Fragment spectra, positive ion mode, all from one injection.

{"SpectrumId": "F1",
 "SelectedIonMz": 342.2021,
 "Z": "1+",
 "peak_list": [[342.2038, 84, "C16H28N3O5+ (precursor)"], [296.1955, 24, "C15H26N3O3+ (CH2O2 lost)"], [228.1340, 18, "C10H18N3O3+ (C6H10O2 lost)"], [213.1255, 4], [211.1079, 6, "C10H15N2O3+ (C6H13NO2 lost)"], [200.1403, 6, "C9H18N3O2+ (C7H10O3 lost)"], [196.0606, 5, "C9H10NO4+ (C7H18N2O lost)"], [183.1130, 14, "C9H15N2O2+ (C7H13NO3 lost)"], [156.0767, 21, "C6H10N3O2+ (C10H18O3 lost)"], [155.0448, 4, "C6H7N2O3+ (C10H21NO2 lost)"], [151.0390, 5, "C8H7O3+ (C8H21N3O2 lost)"], [140.0693, 4], [130.0862, 6, "C6H12NO2+"], [129.1023, 7, "C6H13N2O+"], [127.0386, 6, "C6H7O3+"], [116.0706, 51, "C5H10NO2+"], [114.0664, 4, "C4H8N3O+"], [113.0595, 6, "C6H9O2+"], [110.0714, 51, "C5H8N3+"], [108.0526, 5], [107.0491, 91, "C7H7O+"], [97.0286, 4, "C5H5O2+"], [95.0605, 5, "C5H7N2+"], [86.0965, 100, "C5H12N+"], [84.0809, 33, "C5H10N+"], [84.0446, 6, "C4H6NO+"], [82.0650, 4, "C5H8N+"], [72.0812, 13, "C4H10N+"], [70.0654, 44, "C4H8N+"]]}
Ion formula probably C16H28N3O5+. Confidence 0.75. Retention 48 s.

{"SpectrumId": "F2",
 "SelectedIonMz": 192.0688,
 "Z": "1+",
 "peak_list": [[167.9772, 4], [150.0584, 52, "C5H12NO2S+ (C2H2O lost)"], [146.0634, 18, "C6H12NOS+ (CH2O2 lost)"], [145.0690, 6], [144.0656, 90, "C6H10NO3+ (CH4S lost)"], [133.0318, 35, "C5H9O2S+ (C2H5NO lost)"], [105.0564, 5], [104.0529, 100, "C4H10NS+ (C3H4O3 lost)"], [102.0550, 8, "C4H8NO2+ (C3H6OS lost)"], [98.0601, 61, "C5H8NO+ (C2H6O2S lost)"], [61.0111, 19, "C2H5S+ (C5H9NO3 lost)"], [56.0500, 33, "C3H6N+ (C4H8O3S lost)"]]}
Neutral formula C7H13NO3S ([M+H]+); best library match N-acetyl-dl-methionine, SMILES O=C(O)C(CCSC)NC(C)=O. Alternative with the same formula: CCCC(=O)NC(CS)C(=O)O. Class: Carboxylic acids and derivatives. Retention 64 s.

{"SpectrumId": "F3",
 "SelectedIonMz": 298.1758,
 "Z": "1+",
 "peak_list": [[298.1759, 100, "C14H24N3O4+ (precursor)"], [279.0864, 5], [270.0357, 15], [261.0763, 5], [255.1340, 4, "C12H19N2O4+ (C2H5N lost)"], [254.1859, 4, "C13H24N3O2+ (CO2 lost)"], [253.1745, 11], [252.1708, 97, "C13H22N3O2+ (CH2O2 lost)"], [237.1605, 5, "C13H21N2O2+ (CH3NO2 lost)"], [235.1150, 9], [233.0806, 9], [183.0651, 10, "C9H11O4+ (C5H13N3 lost)"], [168.0765, 24, "C7H10N3O2+ (C7H14O2 lost)"], [166.0862, 5, "C9H12NO2+ (C5H12N2O2 lost)"], [166.0482, 5], [162.0558, 5, "C9H8NO2+ (C5H16N2O2 lost)"], [156.0768, 16, "C6H10N3O2+ (C8H14O2 lost)"], [155.0697, 5, "C8H11O3+ (C6H13N3O lost)"], [151.0391, 35, "C8H7O3+ (C6H17N3O lost)"], [139.0981, 5], [136.0623, 10, "C7H8N2O+•"], [130.0865, 12, "C6H12NO2+ (C8H12N2O2 lost)"], [130.0499, 5, "C5H8NO3+ (C9H16N2O lost)"], [129.1026, 4, "C6H13N2O+ (C8H11NO3 lost)"], [126.0550, 10, "C6H8NO2+ (C8H16N2O2 lost)"], [123.0439, 4, "C7H7O2+ (C7H17N3O2 lost)"], [120.0809, 12, "C8H10N+ (C6H14N2O4 lost)"], [116.0708, 13, "C5H10NO2+ (C9H14N2O2 lost)"], [114.0665, 4, "C4H8N3O+ (C10H16O3 lost)"], [110.0714, 51, "C5H8N3+ (C9H16O4 lost)"], [95.0603, 12, "C5H7N2+"], [86.0967, 29, "C5H12N+"], [84.0810, 49, "C5H10N+"], [84.0446, 9, "C4H6NO+"], [72.0809, 17, "C4H10N+"], [70.0655, 31, "C4H8N+"]]}
Ion formula probably C14H24N3O4+. Likely class: Carboxylic acids and derivatives. Confidence 0.70. Retention 91 s.
Possible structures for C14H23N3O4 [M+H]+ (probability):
CCCCCCC(NC(Cc1cnc[nH]1)C(=O)O)C(=O)O 4%
CCCCCCC(O)C(=O)NC(Cc1cnc[nH]1)C(=O)O (in silico) 3%
CCCCCC(O)CC(=O)NC(Cc1cnc[nH]1)C(=O)O (in silico) 3%
not listed 90%

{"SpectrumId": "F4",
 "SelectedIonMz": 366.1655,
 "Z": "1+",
 "peak_list": [[366.1662, 24, "C17H24N3O6+ (precursor)"], [320.1601, 18, "C16H22N3O4+ (CH2O2 lost)"], [311.1837, 4], [303.1334, 14, "C16H19N2O4+ (CH5NO2 lost)"], [258.1103, 5], [247.1082, 7, "C13H15N2O3+ (C4H9NO3 lost)"], [230.0816, 18, "C13H12NO3+ (C4H12N2O3 lost)"], [229.0997, 10], [205.0989, 4], [197.1283, 5, "C10H17N2O2+ (C7H7NO4 lost)"], [170.0448, 19, "C7H8NO4+ (C10H16N2O2 lost)"], [167.0702, 8, "C9H11O3+ (C8H13N3O3 lost)"], [156.0805, 8, "C11H10N+"], [144.0812, 8, "C10H10N+"], [143.0524, 6], [142.0499, 100, "C6H8NO3+"], [136.0756, 8, "C8H10NO+"], [136.0616, 15], [134.0975, 4, "C9H12N+"], [130.0862, 7, "C6H12NO2+"], [129.1023, 16, "C6H13N2O+"], [127.0386, 5, "C6H7O3+"], [120.0806, 8, "C8H10N+"], [116.0706, 14, "C5H10NO2+"], [114.0662, 14, "C4H8N3O+"], [114.0550, 30, "C5H8NO2+"], [110.0711, 15, "C5H8N3+"], [102.0549, 5, "C4H8NO2+"], [95.0491, 5, "C6H7O+"], [86.0965, 62, "C5H12N+"], [84.0809, 37, "C5H10N+"], [84.0446, 20, "C4H6NO+"], [74.0603, 5, "C3H8NO+"], [72.0810, 20, "C4H10N+"], [70.0654, 20, "C4H8N+"], [69.0702, 5, "C5H9+"]]}
Ion formula probably C17H24N3O6+. Confidence 0.57. Retention 76 s.

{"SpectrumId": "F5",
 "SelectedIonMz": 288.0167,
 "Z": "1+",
 "peak_list": [[279.0654, 5], [270.0069, 8, "C10H8NO6S+ (H2O lost)"], [261.0542, 19], [243.0426, 5], [243.0145, 12], [242.0117, 100, "C9H8NO5S+ (CH2O2 lost)"], [171.1127, 7], [163.0585, 7], [162.0550, 64, "C9H8NO2+ (CH2O5S lost)"], [143.1178, 14], [105.0699, 13, "C8H9+ (C2HNO7S lost)"], [86.0966, 8], [84.0810, 6], [72.0811, 15], [70.0655, 6]]}
C10H10NO7S+; most likely C10H9NO7S as [M+H]+. No structure assigned. Confidence 0.92. Retention 61 s.
Possible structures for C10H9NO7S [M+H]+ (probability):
O=C(O)CC1C(=O)Nc2ccc(OS(=O)(=O)O)cc21 (in silico) 11%
not listed 89%

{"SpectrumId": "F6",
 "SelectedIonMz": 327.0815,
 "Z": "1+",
 "peak_list": [[303.0850, 8], [281.0762, 7, "C12H13N2O6+ (CH2O2 lost)"], [263.0653, 10, "C12H11N2O5+ (CH2O2 + H2O lost)"], [255.0968, 7, "C11H15N2O5+ (C2O3 lost)"], [237.0869, 27, "C11H13N2O4+ (C2H2O4 lost)"], [222.0761, 6, "C11H12NO4+ (C2H3NO4 lost)"], [217.0597, 7, "C11H9N2O3+ (C2H6O5 lost)"], [213.1229, 45], [212.1029, 9], [211.1447, 20], [189.0659, 25, "C10H9N2O2+ (C3H6O6 lost)"], [183.1493, 9], [180.0292, 46, "C8H6NO4+ (C5H9NO4 lost)"], [179.0696, 17, "C10H11O3+ (C3H4N2O5 lost)"], [179.0456, 7, "C8H7N2O3+ (C5H8O5 lost)"], [166.0979, 7], [152.0342, 100, "C7H6NO3+ (C6H9NO5 lost)"], [151.0503, 60, "C7H7N2O2+ (C6H8O6 lost)"], [147.0439, 16, "C9H7O2+ (C4H8N2O6 lost)"], [144.0803, 6, "C10H10N+ (C3H5NO8 lost)"], [137.0596, 19, "C8H9O2+ (C5H6N2O6 lost)"], [130.0498, 27, "C5H8NO3+ (C8H7NO5 lost)"], [129.1020, 19], [122.0237, 25, "C6H4NO2+"], [120.0809, 17, "C8H10N+"], [116.0703, 31, "C5H10NO2+"], [110.0715, 18], [108.0443, 9, "C6H6NO+"], [102.0546, 9, "C4H8NO2+"], [86.0968, 31], [85.0285, 7, "C4H5O2+"], [84.0808, 40, "C5H10N+"], [84.0445, 21, "C4H6NO+"], [80.0496, 27, "C5H6N+"], [72.0811, 16, "C4H10N+"], [70.0654, 68, "C4H8N+"]]}
C13H15N2O8+; most likely C13H14N2O8 as [M+H]+. No structure assigned. Likely class: Carboxylic acids and derivatives. Confidence 0.97. Retention 75 s.

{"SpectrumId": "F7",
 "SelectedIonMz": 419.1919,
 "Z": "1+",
 "peak_list": [[419.1900, 100, "C18H28N4NaO6+ (precursor)"], [348.1273, 3], [323.1374, 4], [322.1371, 39, "C13H21N3NaO5+ (C5H7NO lost)"], [293.1145, 5], [239.0224, 3], [238.0710, 4, "C11H12NO5+ (C7H16N3NaO lost)"], [236.9840, 3], [235.1070, 8, "C12H15N2O3+ (C6H13N2NaO3 lost)"], [225.0855, 28, "C8H14N2NaO4+ (C10H14N2O2 lost)"], [179.0798, 5, "C7H12N2NaO2+"], [151.0394, 38, "C8H7O3+"], [148.0608, 3, "C5H10NO4+"], [144.1015, 3, "C7H14NO2+"], [142.0864, 3, "C7H12NO2+"], [138.0530, 8, "C5H9NNaO2+"], [132.1021, 3, "C6H14NO2+"], [132.0660, 3, "C5H10NO3+"], [130.0500, 5, "C5H8NO3+"], [129.1020, 4, "C6H13N2O+"], [120.0810, 5, "C8H10N+"], [116.0707, 21, "C5H10NO2+"], [110.0713, 16, "C5H8N3+"], [102.0548, 9, "C4H8NO2+"], [91.9279, 3], [88.0394, 5, "C3H6NO2+"], [87.1000, 3], [86.0966, 36, "C5H12N+"], [86.0602, 3, "C4H8NO+"], [84.0810, 32, "C5H10N+"], [84.0446, 10, "C4H6NO+"], [74.0605, 5, "C3H8NO+"], [72.0812, 18, "C4H10N+"], [70.0654, 34, "C4H8N+"], [60.0449, 3, "C2H6NO+"], [56.0501, 3, "C3H6N+"]]}
C18H28N4NaO6+; most likely C18H28N4O6 as [M+Na]+. No structure assigned. Likely class: Polypeptides. Confidence 0.92. Retention 90 s.

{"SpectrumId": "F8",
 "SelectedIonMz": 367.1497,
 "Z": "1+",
 "peak_list": [[367.1460, 48, "C17H23N2O7+ (precursor)"], [349.1390, 41, "C17H21N2O6+ (H2O lost)"], [332.1143, 23, "C17H18NO6+ (H2O + NH3 lost)"], [331.1295, 19, "C17H19N2O5+ (2 H2O lost)"], [304.1272, 22, "C12H20N2O7+•"], [276.1228, 22, "C15H18NO4+ (C2H5NO3 lost)"], [258.1121, 26, "C15H16NO3+ (C2H7NO4 lost)"], [252.0725, 26], [251.1506, 34, "C14H21NO3+•"], [247.1073, 49, "C13H15N2O3+ (C4H8O4 lost)"], [230.0812, 68, "C13H12NO3+ (C4H11NO4 lost)"], [229.0973, 79, "C13H13N2O2+ (C4H10O5 lost)"], [223.1552, 39], [217.0973, 44, "C12H13N2O2+ (C5H10O5 lost)"], [205.0974, 20, "C11H13N2O2+ (C6H10O5 lost)"], [202.0846, 55], [191.1178, 13, "C11H15N2O+ (C6H8O6 lost)"], [188.0704, 96, "C11H10NO2+ (C6H13NO5 lost)"], [184.0749, 28, "C12H10NO+ (C5H13NO6 lost)"], [168.0805, 22, "C12H10N+ (C5H13NO7 lost)"], [156.0808, 42, "C11H10N+"], [146.0602, 44, "C9H8NO+"], [144.0808, 100, "C10H10N+"], [140.0682, 22], [132.0807, 26, "C9H10N+"], [130.0652, 22, "C9H8N+"], [120.0809, 87, "C8H10N+"], [116.0706, 51, "C5H10NO2+"], [110.0714, 63], [86.0966, 25, "C5H12N+"], [85.0285, 13, "C4H5O2+"], [84.0811, 45, "C5H10N+"], [84.0446, 21, "C4H6NO+"], [72.0811, 29, "C4H10N+"], [70.0657, 45, "C4H8N+"], [60.0448, 63, "C2H6NO+"]]}
C17H23N2O7+; most likely C17H22N2O7 as [M+H]+. No structure assigned. Confidence 0.95. Retention 57 s.
Possible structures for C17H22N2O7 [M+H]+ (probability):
1-beta-D-Glucopyranosyl-L-tryptophan, NC(Cc1cn(C2OC(CO)C(O)C(O)C2O)c2ccccc12)C(=O)O 9%
Tryptophan 2-C-mannoside, NC(Cc1c(C2OC(CO)C(O)C(O)C2O)[nH]c2ccccc12)C(=O)O 6%
not listed 85%

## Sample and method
Sample origin: Mus musculus
Instrument: Q Exactive
Preparation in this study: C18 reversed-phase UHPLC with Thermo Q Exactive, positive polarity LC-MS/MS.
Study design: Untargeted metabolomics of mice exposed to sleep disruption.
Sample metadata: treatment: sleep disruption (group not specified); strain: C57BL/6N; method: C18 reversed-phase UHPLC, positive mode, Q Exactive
Dataset: ONR MouseStudy
Tags: Sleep disruption
